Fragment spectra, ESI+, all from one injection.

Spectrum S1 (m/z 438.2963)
266.283 <100%> = C18H36N+ loss of C3H9O6P | 284.290 <17%> | 267.285 <14%> | 155.009 <5%> = C3H8O5P+ | 364.259 <5%> = C18H39NO4P+ loss of C3H6O2 | 438.297 <5%> = C21H45NO6P+ precursor
Interpretation: C21H44NO6P, [M+H]+: LPE O-16:1 or an isomer (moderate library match). Class: ether lysophosphatidylethanolamine. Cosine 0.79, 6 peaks. Retention 361 s.

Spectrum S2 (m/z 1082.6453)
399.323 <100%> = C27H43O2+ | 417.334 <84%> = C27H45O3+ | 453.356 <80%> | 475.338 <64%> | 550.339 <50%> | 457.327 <49%> = C29H45O4+ | 555.295 <45%> | 497.293 <45%> | 433.331 <43%> | 415.318 <38%> = C27H43O3+ | 470.380 <35%> | 435.346 <33%> | 400.328 <30%> | 479.280 <27%> | 533.314 <25%> | 418.337 <24%> | 454.357 <20%> | 515.304 <18%> | 498.302 <17%> | 551.339 <16%> | 434.334 <14%> | 571.258 <13%> | 436.347 <12%> | 480.288 <12%> | 416.324 <11%> | 381.315 <11%> | 1007.646 <10%> = C53H99O13S2+ loss of CHNO3 | 471.388 <9%> = C28H55O3S+
Interpretation: The ion is C54H100NO16S2+. This ion alone may not settle the call. Retention 286 s.

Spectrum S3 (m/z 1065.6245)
399.324 <100%> = C27H43O2+ | 417.334 <78%> = C27H45O3+ | 497.292 <50%> | 479.281 <30%> | 400.327 <30%> | 418.338 <23%> | 435.345 <21%> | 453.355 <18%> | 498.295 <15%> | 381.314 <13%> = C27H41O+ | 515.302 <10%> | 905.710 <9%> | 480.284 <9%> | 533.315 <7%> | 436.349 <6%> | 985.668 <6%> = C54H97O13S+ loss of SO3 | 454.360 <5%> | 906.714 <5%> | 401.330 <5%>
Interpretation: The ion is C54H97O16S2+. Likely class: Steroids and steroid derivatives. Retention 281 s.
Candidates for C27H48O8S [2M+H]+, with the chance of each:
5b-Cyprinol sulfate, CC(CCCC(CO)COS(=O)(=O)O)C1CCC2C3C(O)CC4CC(O)CCC4(C)C3CC(O)C12C, p=24%
CC(CCCC(CO)COS(=O)(=O)O)C1CCC2C3C(O)CC4CC(O)CCC4(C)C3C(O)CC12C, p=7%
CC(CCCC(C)(O)COS(=O)(=O)O)C1CCC2C3C(O)CC4CC(O)CCC4(C)C3CC(O)C12C, p=3%
none of these, p=66%

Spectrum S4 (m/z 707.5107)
524.442 <100%> | 365.301 <80%> | 648.433 <32%> = C35H64NNaO6P+ loss of C3H9N | 525.443 <30%> | 146.981 <20%> | 184.072 <15%> | 366.305 <13%> | 707.510 <12%> = C38H73N2NaO6P+ precursor | 649.439 <10%> | 648.365 <5%> | 526.450 <5%>
Interpretation: Lipid SM 33:3;O2 (C38H73N2O6P, [M+Na]+); chains and positions are not fixed. Retention 457 s.

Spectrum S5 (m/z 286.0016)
178.049 <100%> = C9H8NO3+ loss of CO4S | 206.043 <32%> = C10H8NO4+ loss of SO3 | 205.037 <12%> | 160.042 <10%> | 132.045 <7%> = C8H6NO+ loss of C2H2O6S | 179.050 <7%> | 177.044 <6%>
Interpretation: Ion C10H8NO7S+, likely [M+H]+ of C10H7NO7S; structure open. Retention 108 s.

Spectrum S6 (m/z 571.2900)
491.333 <100%> = C27H48NaO6+ loss of SO3 | 492.335 <31%> | 473.322 <24%> = C27H46NaO5+ loss of H2O4S | 474.326 <8%> | 415.320 <6%> | 493.338 <5%>
Interpretation: Ion C27H48NaO9S+, likely [M+Na]+ of C27H48O9S; structure open. Likely class: Steroids and steroid derivatives. Retention 264 s.
Candidates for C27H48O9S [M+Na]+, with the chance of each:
5beta-scymnol sulfate, CC(CCC(O)C(CO)COS(=O)(=O)O)C1CCC2C3C(O)CC4CC(O)CCC4(C)C3CC(O)C12C, p=30%
none of these, p=70%

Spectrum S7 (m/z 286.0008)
178.050 <100%> = C9H8NO3+ loss of CO4S | 206.043 <45%> = C10H8NO4+ loss of SO3 | 160.039 <14%> = C9H6NO2+ loss of CH2O5S | 179.054 <12%> | 205.040 <12%> | 132.041 <11%> | 177.044 <7%> | 207.039 <7%> | 180.045 <5%>
Interpretation: Ion C10H8NO7S+, likely [M+H]+ of C10H7NO7S; structure open. Retention 60 s.

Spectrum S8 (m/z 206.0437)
178.049 <100%> = C9H8NO3+ loss of CO | 132.041 <61%> | 160.039 <15%> = C9H6NO2+ loss of CH2O2 | 179.049 <14%> | 206.043 <7%> = C10H8NO4+ precursor | 133.045 <5%>
Interpretation: [M+H]+ of xanthurenic acid (C10H7NO4); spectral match. O=C(O)c1cc(=O)c2cccc(O)c2[nH]1. Belongs to Organoheterocyclic compounds / Quinolines and derivatives. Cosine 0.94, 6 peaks. Retention 29 s.

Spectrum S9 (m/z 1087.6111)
475.339 <100%> | 555.294 <86%> | 457.326 <75%> | 399.323 <31%> | 476.344 <27%> | 417.334 <27%> | 458.331 <24%> | 556.300 <23%> | 453.356 <19%> | 400.328 <15%> | 1007.643 <12%> = C54H96NaO13S+ loss of SO3 | 497.297 <12%> | 435.344 <11%> | 557.298 <10%> | 550.337 <10%> | 439.319 <10%> | 454.360 <10%> | 418.338 <10%> | 470.381 <9%> | 479.278 <9%> | 551.343 <8%> | 537.286 <8%> | 498.297 <7%> | 1008.648 <7%> | 381.312 <6%> | 477.345 <6%> | 515.301 <6%> | 436.355 <5%>
Interpretation: The ion is C54H96NaO16S2+. Likely class: Steroids and steroid derivatives. Retention 285 s.

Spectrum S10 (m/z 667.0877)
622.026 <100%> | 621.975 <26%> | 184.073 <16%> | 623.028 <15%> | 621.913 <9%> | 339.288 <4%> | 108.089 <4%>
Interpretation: No annotation. Retention 396 s.

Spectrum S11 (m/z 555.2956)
475.337 <100%> = C27H48NaO5+ loss of SO3 | 457.327 <27%> = C27H46NaO4+ loss of H2O4S | 476.341 <26%> | 458.328 <9%> | 477.343 <5%>
Interpretation: The ion is C27H48NaO8S+. Likely class: Steroids and steroid derivatives. Retention 284 s.

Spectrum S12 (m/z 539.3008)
459.343 <100%> = C27H48NaO4+ loss of SO3 | 441.332 <100%> = C27H46NaO3+ loss of H2O4S | 442.337 <31%> | 460.348 <27%> | 457.328 <9%> = C27H46NaO4+ loss of H2O3S | 477.357 <4%>
Interpretation: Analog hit: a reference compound | CC(CCCC(C)(O)COS(=O)(=O)O)C1CCC2C3C(O)CC4CC(O)CCC4(C)C3CC(O)C12C | [M+Na]+ | delta -15.9949 | -O. That gives C27H48O7S ([M+Na]+). Suggests one oxygen fewer (a deoxy form). The link is tentative. Retention 324 s.

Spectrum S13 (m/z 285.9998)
178.048 <100%> = C9H8NO3+ loss of CO4S | 206.043 <43%> = C10H8NO4+ loss of SO3 | 177.040 <13%> | 205.034 <12%> | 132.043 <11%> = C8H6NO+ loss of C2H2O6S | 160.035 <8%> | 179.049 <7%> | 188.035 <5%> = C10H6NO3+ loss of H2O4S
Interpretation: Ion C10H8NO7S+, likely [M+H]+ of C10H7NO7S; structure open. Retention 68 s.

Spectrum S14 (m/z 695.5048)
512.440 <100%> | 636.438 <45%> = C34H64NNaO6P+ loss of C3H9N | 513.441 <38%> | 146.979 <34%> | 184.072 <25%> | 637.437 <18%> | 695.498 <14%> | 514.439 <8%> | 381.297 <6%> | 472.450 <6%> | 339.286 <5%> | 490.450 <5%> | 638.453 <4%> = C34H66NNaO6P+ loss of C3H7N | 339.232 <4%>
Interpretation: Ion C37H73N2NaO6P+, likely [M+Na]+ of C37H73N2O6P; structure open. Likely class: Sphingolipids. Retention 462 s.

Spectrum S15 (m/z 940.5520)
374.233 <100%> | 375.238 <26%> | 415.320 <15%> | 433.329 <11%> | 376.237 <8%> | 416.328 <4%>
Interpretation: No annotation. Retention 262 s.

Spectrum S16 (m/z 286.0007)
178.048 <100%> = C9H8NO3+ loss of CO4S | 206.043 <33%> = C10H8NO4+ loss of SO3 | 205.034 <12%> | 132.044 <11%> = C8H6NO+ loss of C2H2O6S | 179.051 <9%> | 177.040 <9%> | 160.038 <8%> = C9H6NO2+ loss of CH2O5S
Interpretation: Ion C10H8NO7S+, likely [M+H]+ of C10H7NO7S; structure open. Retention 69 s.

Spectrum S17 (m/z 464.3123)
292.299 <100%> = C20H38N+ loss of C3H9O6P | 310.310 <36%> = C20H40NO+ loss of C3H7O5P | 293.302 <23%> | 390.278 <12%> = C20H41NO4P+ loss of C3H6O2 | 311.313 <12%> | 464.307 <10%> = C23H47NO6P+ precursor | 393.308 <9%> | 155.012 <7%> | 109.098 <6%> | 375.296 <6%> | 293.230 <6%> | 95.084 <5%> = C7H11+ | 295.243 <5%> = C22H31+ loss of CH16NO6P
Interpretation: Ion C23H47NO6P+, likely [M+H]+ of C23H46NO6P; structure open. Likely class: Glycerophospholipids. Retention 371 s.
Candidates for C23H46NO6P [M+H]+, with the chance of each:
CCCCCC=CCC=CCCCCCCCCNCCOP(=O)(O)OCC(O)CO (in silico), p=14%
none of these, p=86%

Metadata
Source given for the study: animalia
Acquired on: maXis
Preparation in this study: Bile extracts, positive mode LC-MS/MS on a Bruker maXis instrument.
Method: positive mode LC-MS/MS, maXis
Material: bile
Data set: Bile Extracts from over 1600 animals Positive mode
